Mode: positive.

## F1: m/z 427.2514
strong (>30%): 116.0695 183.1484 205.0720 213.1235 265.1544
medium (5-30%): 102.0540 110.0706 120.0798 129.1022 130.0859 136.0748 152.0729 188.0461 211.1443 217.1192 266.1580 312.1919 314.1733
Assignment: C20H35N4O6+; most likely C20H34N4O6 as [M+H]+. No structure assigned. Observed at 4.3 min.
Peak formulas, by exact mass: 314.1733 C19H24NO3+; 312.1919 C15H26N3O4+; 213.1235 C10H17N2O3+; 211.1443 C11H19N2O2+; 205.0720 C9H9N4O2+; 183.1484 C10H19N2O+; 136.0748 C8H10NO+; 130.0859 C6H12NO2+; 120.0798 C8H10N+; 116.0695 C5H10NO2+; 110.0706 C5H8N3+; 102.0540 C4H8NO2+

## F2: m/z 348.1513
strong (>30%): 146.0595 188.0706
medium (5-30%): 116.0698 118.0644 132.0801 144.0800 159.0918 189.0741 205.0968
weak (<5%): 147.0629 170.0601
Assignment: C17H22N3O5+; most likely C17H21N3O5 as [M+H]+. No structure assigned. Likely class: Carboxylic acids and derivatives. Observed at 4.6 min.
Peak formulas, by exact mass: 205.0968 C11H13N2O2+; 188.0706 C11H10NO2+; 170.0601 C11H8NO+; 159.0918 C10H11N2+; 146.0595 C9H8NO+; 144.0800 C10H10N+; 132.0801 C9H10N+; 118.0644 C8H8N+; 116.0698 C5H10NO2+

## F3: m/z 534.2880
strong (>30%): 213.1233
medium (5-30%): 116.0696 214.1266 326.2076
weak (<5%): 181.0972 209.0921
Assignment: C26H40N5O7+; most likely C26H39N5O7 as [M+H]+. No structure assigned. Observed at 4.6 min.
Peak formulas, by exact mass: 213.1233 C10H17N2O3+; 209.0921 C10H13N2O3+; 181.0972 C9H13N2O2+; 116.0696 C5H10NO2+

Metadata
Organism: Photorhabdus or Xenorhabdus
Instrument: impact
Study design: A screen of 114 Photorhabdus and Xenorhabdus strains from Thailand, each extracted with methanol after growth in two different media. The aim is to profile the secondary metabolites of the strains.
Preparation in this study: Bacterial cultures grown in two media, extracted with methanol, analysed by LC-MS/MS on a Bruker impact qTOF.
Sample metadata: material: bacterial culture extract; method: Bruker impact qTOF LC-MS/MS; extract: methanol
Study: PhotoXeno Thai screen
MassIVE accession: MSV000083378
